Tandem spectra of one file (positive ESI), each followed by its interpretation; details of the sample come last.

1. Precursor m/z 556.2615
57.0709 (4) | 59.0500 (33) C3H7O+ | 59.0613 (15) |
71.0863 (6) C5H11+ | 73.0293 (7) C3H5O2+ | 87.0448 (16) C4H7O2+ |
88.1127 (34) | 89.0603 (14) C4H9O2+ | 91.9318 (14) |
117.0552 (100) C5H9O3+ | 118.0591 (4) | 161.0818 (5) C7H13O4+ |
179.0892 (3) | 196.9181 (3) | 204.9998 (4) |
315.1292 (4) | 316.1322 (6) | 317.1254 (54) C14H21O8+ |
318.1297 (5) | 361.1511 (4) C16H25O9+ | 405.1759 (7) C18H29O10+ |
556.2652 (25) precursor
Composition C23H42NO14+; not identified further. Confidence 0.91. RT = 4.4 min

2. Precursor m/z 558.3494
59.0612 (2) | 83.0863 (3) | 89.0605 (17) C4H9O2+ |
97.1018 (9) C7H13+ | 99.0449 (4) C5H7O2+ | 107.0861 (3) |
125.0967 (8) C8H13O+ | 133.0861 (7) C6H13O3+ | 197.1180 (4) C11H17O3+ |
215.1281 (100) C11H19O4+ | 216.1310 (8) | 259.1544 (11) C13H23O5+ |
303.1797 (8) C15H27O6+ | 347.2082 (5) | 391.2316 (3) |
435.2598 (2) | 523.3136 (20) C25H47O11+ (loss of H2O + NH3) | 524.3166 (3) |
541.3245 (10) C25H49O12+ (loss of NH3) | 542.3245 (2) | 558.3506 (10) precursor
Likely formula C25H48O12 ([M+NH4]+, ion C25H52NO12+). Confidence 0.98. RT = 1.7 min.
Ranked candidates for C25H48O12 [M+NH4]+: O=C(O)CCCCCCCC(=O)OCCOCCOCCOCCOCCOCCOCCOCCO (in silico), p=0.13 | O=C(CCCCCCCC(=O)OCCOCCOCCOCCO)OCCOCCOCCOCCO (in silico), p=0.09 | not listed, p=0.78

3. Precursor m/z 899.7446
67.0551 (19) C5H7+ | 69.0706 (10) C5H9+ | 71.0863 (3) C5H11+ |
79.0550 (7) C6H7+ | 81.0706 (27) C6H9+ | 83.0864 (8) C6H11+ |
93.0706 (10) C7H9+ | 95.0861 (25) C7H11+ | 97.1019 (8) C7H13+ |
99.9734 (3) | 107.0862 (5) C8H11+ | 109.1017 (12) C8H13+ |
121.1016 (11) C9H13+ | 123.1169 (5) C9H15+ | 133.1021 (3) C10H13+ |
135.1175 (5) C10H15+ | 599.5032 (12) | 600.5091 (3) |
601.5182 (33) C39H69O4+ | 602.5206 (11) | 603.5321 (16) |
899.7468 (100) precursor
Best ion formula, uncertain: C55H104KO6+. RT = 17.1 min

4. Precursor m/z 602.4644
56.0088 (4) | 57.0708 (64) C4H9+ | 59.0612 (57) |
71.0864 (45) C5H11+ | 83.0498 (7) C5H7O+ | 85.0655 (12) C5H9O+ |
85.1018 (30) C6H13+ | 91.9279 (7) | 100.0723 (5) |
113.0969 (23) C7H13O+ | 141.1272 (10) C9H17O+ | 228.7820 (5) |
294.3450 (7) | 355.3994 (5) | 385.3830 (6) |
427.3044 (54) | 451.8440 (7) | 455.3384 (100) C26H47O6+ |
456.3411 (13) | 483.3670 (29) | 484.3756 (8)
Likely formula C33H60O8 ([M+NH4]+, ion C33H64NO8+). Confidence 0.96. RT = 8.3 min.
Ranked candidates for C33H60O8 [M+NH4]+: CCCCCCCCC(=O)OCC(COC(=O)CCCC)(COC(=O)CCCCCC)COC(=O)CCCCCC (in silico), p=0.10 | CCCCCCCCC(=O)OCC(COC(=O)CCCC)(COC(=O)CCCC)COC(=O)CCCCCCCC, p=0.03 | CCCCCCC(=O)OCC(COC(=O)CCCCCC)(COC(=O)CCCCCC)COC(=O)CCCCCC, p=0.03 | not listed, p=0.84

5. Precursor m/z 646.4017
83.0863 (4) | 87.0451 (3) | 89.0604 (23) C4H9O2+ |
91.9311 (4) | 97.1020 (10) C7H13+ | 99.0447 (4) C5H7O2+ |
107.0862 (3) | 125.0966 (9) C8H13O+ | 133.0866 (9) C6H13O3+ |
177.1124 (4) C8H17O4+ | 197.1179 (5) C11H17O3+ | 215.1282 (100) C11H19O4+ |
216.1324 (6) | 259.1546 (14) C13H23O5+ | 303.1817 (10) C15H27O6+ |
347.2061 (5) C17H31O7+ | 611.3630 (13) C29H55O13+ (loss of H2O + NH3) | 612.3633 (3) |
629.3738 (7) C29H57O14+ (loss of NH3) | 646.4007 (16) precursor
Likely formula C29H56O14 ([M+NH4]+, ion C29H60NO14+). Confidence 0.98. RT = 1.7 min.
Ranked candidates for C29H56O14 [M+NH4]+: O=C(O)CCCCCCCC(=O)OCCOCCOCCOCCOCCOCCOCCOCCOCCOCCO (in silico), p=0.16 | not listed, p=0.84

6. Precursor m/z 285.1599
67.0550 (2) C5H7+ | 91.0550 (2) C7H7+ | 93.0705 (20) C7H9+ |
95.0862 (2) C7H11+ | 102.1284 (9) | 117.0552 (5) |
124.1125 (76) C8H14N+ | 125.1159 (5) | 144.0445 (2) C9H6NO+ (piece *C(=O)c1c[nH]c2ccccc12) |
180.0213 (4) | 285.1601 (100) precursor
Putatively tropisetron (C17H20N2O2, [M+H]+): C1C(OC(=O)c2c[nH]c3ccccc23)CC2CCC1N2C No standard was run, so an isomer is possible. RT = 1.7 min

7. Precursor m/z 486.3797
54.0427 (5) | 57.0708 (5) C4H9+ | 59.0613 (17) |
71.0864 (13) C5H11+ | 85.1020 (5) C6H13+ | 88.1128 (25) |
89.0604 (21) | 89.1162 (6) | 91.9284 (2) |
93.0702 (3) C7H9+ | 121.0652 (14) C8H9O+ | 133.0864 (12) |
165.0911 (7) C10H13O2+ | 177.1122 (2) | 209.1176 (2) C12H17O3+ |
291.2321 (4) | 315.1809 (23) C16H27O6+ | 316.1853 (2) |
359.2077 (2) | 441.3214 (25) C25H45O6+ (loss of C2H7N) | 442.3247 (4) |
486.3801 (100) precursor
Composition C27H52NO6+; not identified further. Confidence 0.91. RT = 3.5 min

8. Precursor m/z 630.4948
54.9624 (3) | 57.0708 (44) C4H9+ | 59.0611 (6) |
71.0863 (49) C5H11+ | 73.0291 (15) C3H5O2+ | 75.9706 (3) |
85.0655 (8) C5H9O+ | 85.1016 (5) C6H13+ | 91.9321 (26) |
100.1087 (3) | 115.8494 (3) | 132.0739 (3) |
141.1276 (20) C9H17O+ | 146.8969 (3) | 251.0062 (4) |
380.2489 (3) | 455.3370 (100) C26H47O6+ | 456.3426 (12) |
483.3688 (33) C28H51O6+ | 484.3699 (14) | 511.3998 (35) C30H55O6+
Likely formula C35H64O8 ([M+NH4]+, ion C35H68NO8+). Confidence 0.98. RT = 9.4 min.
Ranked candidates for C35H64O8 [M+NH4]+: CCCCCCCCC(=O)OCC(COC(=O)CCCC)(COC(=O)CCCCCC)COC(=O)CCCCCCCC (in silico), p=0.17 | not listed, p=0.83

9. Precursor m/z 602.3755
55.0551 (2) | 67.0551 (2) | 83.0862 (4) |
89.0604 (19) C4H9O2+ | 97.1019 (8) C7H13+ | 99.0448 (4) |
107.0860 (3) | 125.0965 (9) C8H13O+ | 133.0864 (8) C6H13O3+ |
197.1173 (4) | 215.1282 (100) C11H19O4+ | 216.1315 (6) |
259.1546 (11) C13H23O5+ | 303.1808 (9) C15H27O6+ | 347.2070 (4) |
391.2332 (2) | 435.2596 (2) | 567.3380 (15) C27H51O12+ (loss of H2O + NH3) |
568.3411 (3) | 585.3489 (7) C27H53O13+ (loss of NH3) | 602.3763 (14) precursor
Likely formula C27H52O13 ([M+NH4]+, ion C27H56NO13+). Confidence 0.98. RT = 1.7 min.
Ranked candidates for C27H52O13 [M+NH4]+: O=C(O)CCCCCCCC(=O)OCCOCCOCCOCCOCCOCCOCCOCCOCCO (in silico), p=0.15 | O=C(CCCCCCCC(=O)OCCOCCOCCOCCOCCO)OCCOCCOCCOCCO (in silico), p=0.07 | not listed, p=0.78

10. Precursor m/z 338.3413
55.0550 (9) C4H7+ | 57.0708 (17) C4H9+ | 59.0612 (9) |
60.0817 (7) C3H10N+ | 67.0551 (11) C5H7+ | 69.0707 (47) C5H9+ |
71.0863 (19) C5H11+ | 81.0707 (24) C6H9+ | 83.0862 (41) C6H11+ |
85.1017 (7) C6H13+ | 91.9320 (22) | 95.0863 (16) C7H11+ |
97.1018 (27) C7H13+ | 100.0762 (7) C5H10NO+ | 103.0762 (9) |
107.0862 (8) C8H11+ | 109.1019 (15) C8H13+ | 114.0916 (9) C6H12NO+ |
121.1019 (9) C9H13+ | 135.1164 (9) C10H15+ | 321.3151 (20) C22H41O+ (loss of NH3) |
338.3423 (100) precursor
Lipid FA 22:1 amide (C22H43NO, [M+H]+); chains and positions are not fixed. Confidence 0.92. RT = 12.1 min

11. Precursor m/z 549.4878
55.0552 (7) C4H7+ | 57.0708 (19) C4H9+ | 61.0550 (4) |
67.0551 (17) C5H7+ | 69.0707 (21) C5H9+ | 71.0864 (20) C5H11+ |
79.0550 (4) C6H7+ | 81.0707 (25) C6H9+ | 83.0863 (16) C6H11+ |
85.1020 (11) C6H13+ | 88.1127 (7) | 93.0705 (6) C7H9+ |
95.0862 (30) C7H11+ | 97.1018 (13) C7H13+ | 102.1284 (21) |
107.0861 (5) C8H11+ | 109.1018 (15) C8H13+ | 111.1172 (5) C8H15+ |
121.1014 (8) C9H13+ | 123.1172 (6) C9H15+ | 135.1170 (6) C10H15+ |
549.4888 (100) precursor
Composition C35H65O4+; not identified further. Confidence 1.00. RT = 16.5 min

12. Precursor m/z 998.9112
71.0863 (8) C5H11+ | 81.0707 (61) C6H9+ | 83.0864 (12) C6H11+ |
88.1128 (6) C5H14N+ | 91.9315 (10) | 93.0706 (13) C7H9+ |
95.0863 (59) C7H11+ | 97.1022 (8) C7H13+ | 102.1285 (8) C6H16N+ |
109.1020 (12) C8H13+ | 121.1022 (9) C9H13+ | 123.1176 (13) C9H15+ |
177.0498 (6) | 599.5027 (56) C39H67O4+ | 600.5054 (13) |
611.9539 (7) | 699.6231 (8) | 701.6443 (100) C46H85O4+ |
702.6489 (29) | 751.6716 (7)
triacylglycerol; TG 61:4; C64H116O6; [M+NH4]+. Only the total of carbons and double bonds is known. RT = 17.6 min

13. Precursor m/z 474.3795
57.0709 (47) C4H9+ | 59.0613 (61) | 84.9121 (9) |
85.1020 (13) C6H13+ | 88.1129 (27) | 90.9773 (5) |
91.9316 (9) | 109.1018 (8) C8H13+ | 113.0969 (12) C7H13O+ |
127.1123 (32) C8H15O+ | 288.9288 (6) | 313.2374 (100) C18H33O4+ |
314.2420 (9) | 327.2543 (29) C19H35O4+ | 406.8923 (5) |
414.2697 (9) | 447.8145 (7)
Composition C26H52NO6+; not identified further. Likely class: Glycerolipids. Confidence 1.00. RT = 7.8 min

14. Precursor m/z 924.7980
67.0551 (91) C5H7+ | 69.0707 (38) C5H9+ | 74.0973 (41) C4H12N+ |
79.0549 (50) C6H7+ | 81.0707 (100) C6H9+ | 83.0862 (15) C6H11+ |
91.0550 (44) C7H7+ | 91.9320 (52) | 93.0707 (51) C7H9+ |
95.0862 (88) C7H11+ | 96.0897 (14) | 97.1020 (15) C7H13+ |
102.8602 (15) | 105.0708 (24) C8H9+ | 107.0861 (33) C8H11+ |
109.1018 (44) C8H13+ | 119.0860 (22) C9H11+ | 121.1020 (35) C9H13+ |
135.1171 (31) C10H15+ | 626.5208 (28) | 851.7134 (51) C53H96NaO6+ (loss of C4H11N) |
852.7164 (25)
Composition C57H107NNaO6+; not identified further. Another ion of the same compound would help confirm this. Confidence 0.98. RT = 15.9 min

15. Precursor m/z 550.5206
57.0707 (16) C4H9+ | 59.0613 (17) | 69.0707 (30) C5H9+ |
71.0864 (13) C5H11+ | 81.0708 (13) C6H9+ | 83.0863 (36) C6H11+ |
88.1129 (21) C5H14N+ | 95.0863 (12) C7H11+ | 97.1018 (27) C7H13+ |
102.1284 (27) C6H16N+ | 103.1317 (9) | 109.1018 (10) C8H13+ |
111.1175 (9) C8H15+ | 121.1017 (12) C9H13+ | 135.1176 (9) C10H15+ |
219.2106 (17) C16H27+ | 237.2216 (44) C16H29O+ | 254.2480 (100) C16H32NO+ |
255.2517 (13) | 272.2590 (24) C16H34NO2+ | 279.2690 (9) C19H35O+ |
298.3479 (18) C20H44N+
Best ion formula, uncertain: C35H68NO3+. Confidence 0.59. RT = 13.8 min

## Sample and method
Organism: Homo sapiens
Acquired on: Q-Exactive
Preparation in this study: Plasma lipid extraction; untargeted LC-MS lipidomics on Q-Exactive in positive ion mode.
Method: positive mode LC-MS, Q-Exactive
Clinical group: early-stage lung cancer
Material: plasma
Study: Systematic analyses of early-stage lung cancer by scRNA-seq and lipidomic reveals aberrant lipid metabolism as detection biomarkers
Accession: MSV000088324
